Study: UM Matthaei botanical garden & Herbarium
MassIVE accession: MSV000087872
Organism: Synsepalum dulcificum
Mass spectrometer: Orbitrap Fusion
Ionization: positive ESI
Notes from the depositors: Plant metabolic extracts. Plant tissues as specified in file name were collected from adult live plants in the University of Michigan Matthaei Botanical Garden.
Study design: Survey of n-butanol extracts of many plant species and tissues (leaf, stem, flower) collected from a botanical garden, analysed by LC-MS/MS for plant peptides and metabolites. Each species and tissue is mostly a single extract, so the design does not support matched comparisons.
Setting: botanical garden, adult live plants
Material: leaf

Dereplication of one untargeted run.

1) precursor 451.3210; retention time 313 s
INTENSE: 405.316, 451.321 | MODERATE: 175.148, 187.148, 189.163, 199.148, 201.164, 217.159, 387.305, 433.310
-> Tentative: Dysolenticin B (C30H42O3, [M+H]+), O=C1OC(C=C(C)C)C=C1C1CCC2(C)C3=CCC4C(C)(C)C(=O)CCC4(C)C3CCC12C, or a close isomer.
Assigned peaks: m/z 175.148 C13H19+; m/z 187.148 C14H19+; m/z 189.163 C14H21+; m/z 199.148 C15H19+; m/z 201.164 C15H21+; m/z 217.159 C15H21O+; m/z 387.305 C29H39+; m/z 405.316 C29H41O+; m/z 433.310 C30H41O2+; m/z 451.321 C30H43O3+ (precursor)

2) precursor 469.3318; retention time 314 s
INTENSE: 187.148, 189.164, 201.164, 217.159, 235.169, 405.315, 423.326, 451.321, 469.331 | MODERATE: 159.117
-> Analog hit: Asiatic Acid | CC1CCC2(C(=O)O)CCC3(C)C(=CCC4C5(C)CC(O)C(O)C(C)(CO)C5CCC43C)C2C1C | [M+H-H2O]+ | delta -2.0157 | -H2. Ion formula C30H45O4+. The scaffold is a hypothesis.
Assigned peaks: m/z 159.117 C12H15+; m/z 187.148 C14H19+; m/z 189.164 C14H21+; m/z 201.164 C15H21+; m/z 217.159 C15H21O+; m/z 405.315 C29H41O+; m/z 423.326 C29H43O2+; m/z 451.321 C30H43O3+; m/z 469.331 C30H45O4+ (precursor)

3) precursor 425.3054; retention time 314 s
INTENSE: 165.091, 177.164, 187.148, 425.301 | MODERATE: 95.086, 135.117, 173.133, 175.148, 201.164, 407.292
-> Not annotated.

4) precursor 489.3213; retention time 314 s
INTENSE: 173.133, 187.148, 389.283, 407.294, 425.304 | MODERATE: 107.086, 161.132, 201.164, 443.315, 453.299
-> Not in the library, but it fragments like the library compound (CC1CCC2(C(=O)O)CCC3(C)C(=CCC4C5(C)C(O)C(O)C(O)C(C)(C)C5CCC43C)C2C1(C)O) offset by -16.0313 = -CH4. Ion C29H45O6+, neutral C29H44O6. The scaffold is a hypothesis.
Assigned peaks: m/z 107.086 C8H11+; m/z 161.132 C12H17+; m/z 173.133 C13H17+; m/z 187.148 C14H19+; m/z 201.164 C15H21+; m/z 389.283 C28H37O+; m/z 407.294 C28H39O2+; m/z 425.304 C28H41O3+; m/z 453.299 C29H41O4+

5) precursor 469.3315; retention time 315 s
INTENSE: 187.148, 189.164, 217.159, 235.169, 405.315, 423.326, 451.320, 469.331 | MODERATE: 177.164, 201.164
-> Ion formula C30H45O4+; adduct and structure open. Likely class: Prenol lipids. Estimated probability 1.00.
Assigned peaks: m/z 177.164 C13H21+; m/z 187.148 C14H19+; m/z 189.164 C14H21+; m/z 201.164 C15H21+; m/z 217.159 C15H21O+; m/z 235.169 C15H23O2+; m/z 405.315 C29H41O+; m/z 423.326 C29H43O2+; m/z 451.320 C30H43O3+; m/z 469.331 C30H45O4+ (precursor)

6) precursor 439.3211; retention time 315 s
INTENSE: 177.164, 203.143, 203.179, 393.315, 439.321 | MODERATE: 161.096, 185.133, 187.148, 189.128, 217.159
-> Ion formula C29H43O3+; adduct and structure open. Estimated probability 1.00.
Assigned peaks: m/z 161.096 C11H13O+; m/z 177.164 C13H21+; m/z 185.133 C14H17+; m/z 187.148 C14H19+; m/z 189.128 C13H17O+; m/z 203.143 C14H19O+; m/z 203.179 C15H23+; m/z 217.159 C15H21O+; m/z 393.315 C28H41O+; m/z 439.321 C29H43O3+ (precursor)

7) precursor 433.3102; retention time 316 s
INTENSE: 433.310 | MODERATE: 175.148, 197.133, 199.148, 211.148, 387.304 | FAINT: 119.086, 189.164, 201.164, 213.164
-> Ion formula C30H41O2+; adduct and structure open. Estimated probability 0.99.
Assigned peaks: m/z 119.086 C9H11+; m/z 175.148 C13H19+; m/z 189.164 C14H21+; m/z 197.133 C15H17+; m/z 199.148 C15H19+; m/z 201.164 C15H21+; m/z 211.148 C16H19+; m/z 213.164 C16H21+; m/z 387.304 C29H39+; m/z 433.310 C30H41O2+ (precursor)

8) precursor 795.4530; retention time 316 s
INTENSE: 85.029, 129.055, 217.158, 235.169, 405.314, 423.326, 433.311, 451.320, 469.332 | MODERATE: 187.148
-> C42H67O14+; most likely C42H66O14 as [M+H]+. No structure assigned. Estimated probability 0.90.
Assigned peaks: m/z 85.029 C4H5O2+; m/z 129.055 C6H9O3+; m/z 187.148 C14H19+; m/z 217.158 C15H21O+; m/z 235.169 C15H23O2+; m/z 405.314 C29H41O+; m/z 423.326 C29H43O2+; m/z 433.311 C30H41O2+; m/z 451.320 C30H43O3+; m/z 469.332 C30H45O4+

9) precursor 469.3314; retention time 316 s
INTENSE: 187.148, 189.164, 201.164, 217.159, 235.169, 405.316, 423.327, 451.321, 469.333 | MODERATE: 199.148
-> Ion formula C30H45O4+; adduct and structure open. Likely class: Prenol lipids. Estimated probability 1.00.
Assigned peaks: m/z 187.148 C14H19+; m/z 189.164 C14H21+; m/z 199.148 C15H19+; m/z 201.164 C15H21+; m/z 217.159 C15H21O+; m/z 235.169 C15H23O2+; m/z 405.316 C29H41O+; m/z 423.327 C29H43O2+; m/z 451.321 C30H43O3+; m/z 469.333 C30H45O4+ (precursor)

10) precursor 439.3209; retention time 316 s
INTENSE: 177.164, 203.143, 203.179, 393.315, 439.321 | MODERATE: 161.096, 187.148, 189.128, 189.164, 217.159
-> Ion formula C29H43O3+; adduct and structure open. Estimated probability 1.00.
Assigned peaks: m/z 161.096 C11H13O+; m/z 177.164 C13H21+; m/z 187.148 C14H19+; m/z 189.128 C13H17O+; m/z 189.164 C14H21+; m/z 203.143 C14H19O+; m/z 203.179 C15H23+; m/z 217.159 C15H21O+; m/z 393.315 C28H41O+; m/z 439.321 C29H43O3+ (precursor)

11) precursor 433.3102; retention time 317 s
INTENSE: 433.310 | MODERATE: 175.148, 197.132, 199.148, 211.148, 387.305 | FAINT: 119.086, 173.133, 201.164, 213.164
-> Ion formula C30H41O2+; adduct and structure open. Estimated probability 0.99.
Assigned peaks: m/z 119.086 C9H11+; m/z 173.133 C13H17+; m/z 175.148 C13H19+; m/z 197.132 C15H17+; m/z 199.148 C15H19+; m/z 201.164 C15H21+; m/z 211.148 C16H19+; m/z 213.164 C16H21+; m/z 387.305 C29H39+; m/z 433.310 C30H41O2+ (precursor)

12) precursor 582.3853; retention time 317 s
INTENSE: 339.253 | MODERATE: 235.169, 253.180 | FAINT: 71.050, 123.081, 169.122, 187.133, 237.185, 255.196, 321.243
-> No confident match or formula.

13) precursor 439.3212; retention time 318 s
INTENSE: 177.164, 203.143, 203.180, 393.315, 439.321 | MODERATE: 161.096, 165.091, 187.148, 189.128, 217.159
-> Ion formula C29H43O3+; adduct and structure open. Estimated probability 1.00.
Assigned peaks: m/z 161.096 C11H13O+; m/z 165.091 C10H13O2+; m/z 177.164 C13H21+; m/z 187.148 C14H19+; m/z 189.128 C13H17O+; m/z 203.143 C14H19O+; m/z 203.180 C15H23+; m/z 217.159 C15H21O+; m/z 393.315 C28H41O+; m/z 439.321 C29H43O3+ (precursor)

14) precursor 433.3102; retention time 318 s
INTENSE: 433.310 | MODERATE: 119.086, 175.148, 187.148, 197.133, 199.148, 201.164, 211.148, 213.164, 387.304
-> Ion formula C30H41O2+; adduct and structure open. Estimated probability 0.99.
Assigned peaks: m/z 119.086 C9H11+; m/z 175.148 C13H19+; m/z 187.148 C14H19+; m/z 197.133 C15H17+; m/z 199.148 C15H19+; m/z 201.164 C15H21+; m/z 211.148 C16H19+; m/z 213.164 C16H21+; m/z 387.304 C29H39+; m/z 433.310 C30H41O2+ (precursor)

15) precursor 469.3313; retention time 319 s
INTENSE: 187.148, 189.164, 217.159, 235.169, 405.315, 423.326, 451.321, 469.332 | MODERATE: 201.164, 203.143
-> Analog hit: Dysolenticin B | CC(C)=CC1C=C(C2CCC3(C)C4=CCC5C(C)(C)C(=O)CCC5(C)C4CCC23C)C(=O)O1 | [M+H]+ | delta +18.0106 | +H2O. Ion formula C30H45O4+. The formula is firmer than the structure.
Assigned peaks: m/z 187.148 C14H19+; m/z 189.164 C14H21+; m/z 201.164 C15H21+; m/z 203.143 C14H19O+; m/z 217.159 C15H21O+; m/z 235.169 C15H23O2+; m/z 405.315 C29H41O+; m/z 423.326 C29H43O2+; m/z 451.321 C30H43O3+; m/z 469.332 C30H45O4+ (precursor)

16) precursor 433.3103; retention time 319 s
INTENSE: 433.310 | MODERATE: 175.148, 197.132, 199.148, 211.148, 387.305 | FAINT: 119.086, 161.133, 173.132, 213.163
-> Ion formula C30H41O2+; adduct and structure open. Estimated probability 0.99.
Assigned peaks: m/z 119.086 C9H11+; m/z 161.133 C12H17+; m/z 173.132 C13H17+; m/z 175.148 C13H19+; m/z 197.132 C15H17+; m/z 199.148 C15H19+; m/z 211.148 C16H19+; m/z 213.163 C16H21+; m/z 387.305 C29H39+; m/z 433.310 C30H41O2+ (precursor)

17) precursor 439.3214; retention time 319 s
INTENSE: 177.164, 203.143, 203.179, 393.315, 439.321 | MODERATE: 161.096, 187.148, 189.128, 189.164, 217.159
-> Ion formula C29H43O3+; adduct and structure open. Estimated probability 1.00.
Assigned peaks: m/z 161.096 C11H13O+; m/z 177.164 C13H21+; m/z 187.148 C14H19+; m/z 189.128 C13H17O+; m/z 189.164 C14H21+; m/z 203.143 C14H19O+; m/z 203.179 C15H23+; m/z 217.159 C15H21O+; m/z 393.315 C28H41O+; m/z 439.321 C29H43O3+ (precursor)

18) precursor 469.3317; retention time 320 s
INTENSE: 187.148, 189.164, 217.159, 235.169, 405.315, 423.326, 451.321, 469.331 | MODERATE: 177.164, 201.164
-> Ion formula C30H45O4+; adduct and structure open. Estimated probability 1.00.
Assigned peaks: m/z 177.164 C13H21+; m/z 187.148 C14H19+; m/z 189.164 C14H21+; m/z 201.164 C15H21+; m/z 217.159 C15H21O+; m/z 235.169 C15H23O2+; m/z 405.315 C29H41O+; m/z 423.326 C29H43O2+; m/z 451.321 C30H43O3+; m/z 469.331 C30H45O4+ (precursor)

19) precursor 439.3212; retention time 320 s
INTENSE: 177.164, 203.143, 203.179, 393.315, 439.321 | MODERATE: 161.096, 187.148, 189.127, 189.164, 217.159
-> Ion formula C29H43O3+; adduct and structure open. Estimated probability 1.00.
Assigned peaks: m/z 161.096 C11H13O+; m/z 177.164 C13H21+; m/z 187.148 C14H19+; m/z 189.127 C13H17O+; m/z 189.164 C14H21+; m/z 203.143 C14H19O+; m/z 203.179 C15H23+; m/z 217.159 C15H21O+; m/z 393.315 C28H41O+; m/z 439.321 C29H43O3+ (precursor)

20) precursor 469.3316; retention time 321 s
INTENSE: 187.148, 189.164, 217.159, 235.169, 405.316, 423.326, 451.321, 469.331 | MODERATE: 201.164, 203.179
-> Ion formula C30H45O4+; adduct and structure open. Likely class: Prenol lipids. Estimated probability 1.00.
Assigned peaks: m/z 187.148 C14H19+; m/z 189.164 C14H21+; m/z 201.164 C15H21+; m/z 203.179 C15H23+; m/z 217.159 C15H21O+; m/z 235.169 C15H23O2+; m/z 405.316 C29H41O+; m/z 423.326 C29H43O2+; m/z 451.321 C30H43O3+; m/z 469.331 C30H45O4+ (precursor)

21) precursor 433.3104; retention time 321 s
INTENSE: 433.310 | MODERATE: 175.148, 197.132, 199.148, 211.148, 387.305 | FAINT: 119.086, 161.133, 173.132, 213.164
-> Ion formula C30H41O2+; adduct and structure open. Estimated probability 0.99.
Assigned peaks: m/z 119.086 C9H11+; m/z 161.133 C12H17+; m/z 173.132 C13H17+; m/z 175.148 C13H19+; m/z 197.132 C15H17+; m/z 199.148 C15H19+; m/z 211.148 C16H19+; m/z 213.164 C16H21+; m/z 387.305 C29H39+; m/z 433.310 C30H41O2+ (precursor)

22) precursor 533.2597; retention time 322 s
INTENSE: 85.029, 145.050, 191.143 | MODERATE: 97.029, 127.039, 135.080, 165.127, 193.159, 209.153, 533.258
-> Ion formula C25H41O12+; adduct and structure open. Estimated probability 0.98.
Assigned peaks: m/z 85.029 C4H5O2+; m/z 97.029 C5H5O2+; m/z 127.039 C6H7O3+; m/z 135.080 C9H11O+; m/z 145.050 C6H9O4+; m/z 165.127 C11H17O+; m/z 191.143 C13H19O+; m/z 193.159 C13H21O+; m/z 209.153 C13H21O2+; m/z 533.258 C25H41O12+ (precursor)

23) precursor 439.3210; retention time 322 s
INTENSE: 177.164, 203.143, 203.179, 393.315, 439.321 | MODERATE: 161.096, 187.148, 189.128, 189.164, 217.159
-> Ion formula C29H43O3+; adduct and structure open. Estimated probability 1.00.
Assigned peaks: m/z 161.096 C11H13O+; m/z 177.164 C13H21+; m/z 187.148 C14H19+; m/z 189.128 C13H17O+; m/z 189.164 C14H21+; m/z 203.143 C14H19O+; m/z 203.179 C15H23+; m/z 217.159 C15H21O+; m/z 393.315 C28H41O+; m/z 439.321 C29H43O3+ (precursor)

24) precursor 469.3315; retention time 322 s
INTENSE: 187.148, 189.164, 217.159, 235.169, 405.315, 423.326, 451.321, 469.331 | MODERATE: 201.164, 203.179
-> Ion formula C30H45O4+; adduct and structure open. Estimated probability 1.00.
Assigned peaks: m/z 187.148 C14H19+; m/z 189.164 C14H21+; m/z 201.164 C15H21+; m/z 203.179 C15H23+; m/z 217.159 C15H21O+; m/z 235.169 C15H23O2+; m/z 405.315 C29H41O+; m/z 423.326 C29H43O2+; m/z 451.321 C30H43O3+; m/z 469.331 C30H45O4+ (precursor)

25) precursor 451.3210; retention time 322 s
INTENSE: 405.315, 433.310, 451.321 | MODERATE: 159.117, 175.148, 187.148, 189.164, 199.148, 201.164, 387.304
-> C30H42O3, [M+H]+: Dysolenticin B or an isomer (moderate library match). CC(C)=CC1C=C(C2CCC3(C)C4=CCC5C(C)(C)C(=O)CCC5(C)C4CCC23C)C(=O)O1 Co-elutes with 20, which gives this ion as a fragment: possibly formed in the source.
Assigned peaks: m/z 159.117 C12H15+; m/z 175.148 C13H19+; m/z 187.148 C14H19+; m/z 189.164 C14H21+; m/z 199.148 C15H19+; m/z 201.164 C15H21+; m/z 387.304 C29H39+; m/z 405.315 C29H41O+; m/z 433.310 C30H41O2+; m/z 451.321 C30H43O3+ (precursor)

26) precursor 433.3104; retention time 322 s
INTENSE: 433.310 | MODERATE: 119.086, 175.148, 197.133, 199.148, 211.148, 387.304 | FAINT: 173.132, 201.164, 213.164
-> Ion formula C30H41O2+; adduct and structure open. Estimated probability 0.99.
Assigned peaks: m/z 119.086 C9H11+; m/z 173.132 C13H17+; m/z 175.148 C13H19+; m/z 197.133 C15H17+; m/z 199.148 C15H19+; m/z 201.164 C15H21+; m/z 211.148 C16H19+; m/z 213.164 C16H21+; m/z 387.304 C29H39+; m/z 433.310 C30H41O2+ (precursor)

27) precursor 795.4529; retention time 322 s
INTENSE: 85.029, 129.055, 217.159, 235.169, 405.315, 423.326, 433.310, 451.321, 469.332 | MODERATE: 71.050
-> C42H67O14+; most likely C42H66O14 as [M+H]+. No structure assigned. Estimated probability 0.90.
Assigned peaks: m/z 71.050 C4H7O+; m/z 85.029 C4H5O2+; m/z 129.055 C6H9O3+; m/z 217.159 C15H21O+; m/z 235.169 C15H23O2+; m/z 405.315 C29H41O+; m/z 423.326 C29H43O2+; m/z 433.310 C30H41O2+; m/z 451.321 C30H43O3+; m/z 469.332 C30H45O4+

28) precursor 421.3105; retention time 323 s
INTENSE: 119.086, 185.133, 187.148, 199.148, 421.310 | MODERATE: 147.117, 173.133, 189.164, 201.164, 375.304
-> Ion formula C29H41O2+; adduct and structure open. Estimated probability 1.00.
Assigned peaks: m/z 119.086 C9H11+; m/z 147.117 C11H15+; m/z 173.133 C13H17+; m/z 185.133 C14H17+; m/z 187.148 C14H19+; m/z 189.164 C14H21+; m/z 199.148 C15H19+; m/z 201.164 C15H21+; m/z 375.304 C28H39+; m/z 421.310 C29H41O2+ (precursor)

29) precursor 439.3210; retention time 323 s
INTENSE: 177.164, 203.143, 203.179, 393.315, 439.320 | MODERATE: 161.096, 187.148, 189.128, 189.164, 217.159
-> Ion formula C29H43O3+; adduct and structure open. Estimated probability 1.00.
Assigned peaks: m/z 161.096 C11H13O+; m/z 177.164 C13H21+; m/z 187.148 C14H19+; m/z 189.128 C13H17O+; m/z 189.164 C14H21+; m/z 203.143 C14H19O+; m/z 203.179 C15H23+; m/z 217.159 C15H21O+; m/z 393.315 C28H41O+; m/z 439.320 C29H43O3+ (precursor)

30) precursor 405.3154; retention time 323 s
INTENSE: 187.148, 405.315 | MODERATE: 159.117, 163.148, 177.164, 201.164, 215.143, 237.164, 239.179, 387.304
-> Ion formula C29H41O+; adduct and structure open. Estimated probability 0.92.
Assigned peaks: m/z 159.117 C12H15+; m/z 163.148 C12H19+; m/z 177.164 C13H21+; m/z 187.148 C14H19+; m/z 201.164 C15H21+; m/z 215.143 C15H19O+; m/z 237.164 C18H21+; m/z 239.179 C18H23+; m/z 387.304 C29H39+; m/z 405.315 C29H41O+ (precursor)

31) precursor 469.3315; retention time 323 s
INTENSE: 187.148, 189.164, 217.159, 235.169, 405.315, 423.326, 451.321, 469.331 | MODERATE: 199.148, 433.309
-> Ion formula C30H45O4+; adduct and structure open. Estimated probability 1.00.
Assigned peaks: m/z 187.148 C14H19+; m/z 189.164 C14H21+; m/z 199.148 C15H19+; m/z 217.159 C15H21O+; m/z 235.169 C15H23O2+; m/z 405.315 C29H41O+; m/z 423.326 C29H43O2+; m/z 433.309 C30H41O2+; m/z 451.321 C30H43O3+; m/z 469.331 C30H45O4+ (precursor)

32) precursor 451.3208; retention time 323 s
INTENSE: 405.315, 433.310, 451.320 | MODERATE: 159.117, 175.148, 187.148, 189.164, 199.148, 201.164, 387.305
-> C30H42O3, [M+H]+: Dysolenticin B or an isomer (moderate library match). CC(C)=CC1C=C(C2CCC3(C)C4=CCC5C(C)(C)C(=O)CCC5(C)C4CCC23C)C(=O)O1 Possibly an in-source product of 27.
Assigned peaks: m/z 159.117 C12H15+; m/z 175.148 C13H19+; m/z 187.148 C14H19+; m/z 189.164 C14H21+; m/z 199.148 C15H19+; m/z 201.164 C15H21+; m/z 387.305 C29H39+; m/z 405.315 C29H41O+; m/z 433.310 C30H41O2+; m/z 451.320 C30H43O3+ (precursor)

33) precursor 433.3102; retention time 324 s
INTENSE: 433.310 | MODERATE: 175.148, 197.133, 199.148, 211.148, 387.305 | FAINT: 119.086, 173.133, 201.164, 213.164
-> Ion formula C30H41O2+; adduct and structure open. Estimated probability 0.99.
Assigned peaks: m/z 119.086 C9H11+; m/z 173.133 C13H17+; m/z 175.148 C13H19+; m/z 197.133 C15H17+; m/z 199.148 C15H19+; m/z 201.164 C15H21+; m/z 211.148 C16H19+; m/z 213.164 C16H21+; m/z 387.305 C29H39+; m/z 433.310 C30H41O2+ (precursor)

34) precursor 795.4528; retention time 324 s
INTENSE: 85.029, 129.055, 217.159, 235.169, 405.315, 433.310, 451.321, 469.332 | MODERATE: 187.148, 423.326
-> C42H67O14+; most likely C42H66O14 as [M+H]+. No structure assigned. Estimated probability 0.90.
Assigned peaks: m/z 85.029 C4H5O2+; m/z 129.055 C6H9O3+; m/z 187.148 C14H19+; m/z 217.159 C15H21O+; m/z 235.169 C15H23O2+; m/z 405.315 C29H41O+; m/z 423.326 C29H43O2+; m/z 433.310 C30H41O2+; m/z 451.321 C30H43O3+; m/z 469.332 C30H45O4+

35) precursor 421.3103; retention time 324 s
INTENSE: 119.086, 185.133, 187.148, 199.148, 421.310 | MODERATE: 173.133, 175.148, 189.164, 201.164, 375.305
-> Ion formula C29H41O2+; adduct and structure open. Estimated probability 1.00.
Assigned peaks: m/z 119.086 C9H11+; m/z 173.133 C13H17+; m/z 175.148 C13H19+; m/z 185.133 C14H17+; m/z 187.148 C14H19+; m/z 189.164 C14H21+; m/z 199.148 C15H19+; m/z 201.164 C15H21+; m/z 375.305 C28H39+; m/z 421.310 C29H41O2+ (precursor)

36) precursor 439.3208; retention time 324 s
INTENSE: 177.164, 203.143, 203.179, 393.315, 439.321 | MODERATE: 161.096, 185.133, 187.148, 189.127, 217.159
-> Ion formula C29H43O3+; adduct and structure open. Estimated probability 1.00.
Assigned peaks: m/z 161.096 C11H13O+; m/z 177.164 C13H21+; m/z 185.133 C14H17+; m/z 187.148 C14H19+; m/z 189.127 C13H17O+; m/z 203.143 C14H19O+; m/z 203.179 C15H23+; m/z 217.159 C15H21O+; m/z 393.315 C28H41O+; m/z 439.321 C29H43O3+ (precursor)

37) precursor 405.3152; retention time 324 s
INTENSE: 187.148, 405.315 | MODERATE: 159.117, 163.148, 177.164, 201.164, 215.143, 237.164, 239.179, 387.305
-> Ion formula C29H41O+; adduct and structure open. Estimated probability 0.92.
Assigned peaks: m/z 159.117 C12H15+; m/z 163.148 C12H19+; m/z 177.164 C13H21+; m/z 187.148 C14H19+; m/z 201.164 C15H21+; m/z 215.143 C15H19O+; m/z 237.164 C18H21+; m/z 239.179 C18H23+; m/z 387.305 C29H39+; m/z 405.315 C29H41O+ (precursor)

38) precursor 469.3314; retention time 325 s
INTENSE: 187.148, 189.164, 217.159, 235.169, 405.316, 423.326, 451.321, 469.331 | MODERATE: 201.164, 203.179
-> Ion formula C30H45O4+; adduct and structure open. Estimated probability 1.00.
Assigned peaks: m/z 187.148 C14H19+; m/z 189.164 C14H21+; m/z 201.164 C15H21+; m/z 203.179 C15H23+; m/z 217.159 C15H21O+; m/z 235.169 C15H23O2+; m/z 405.316 C29H41O+; m/z 423.326 C29H43O2+; m/z 451.321 C30H43O3+; m/z 469.331 C30H45O4+ (precursor)
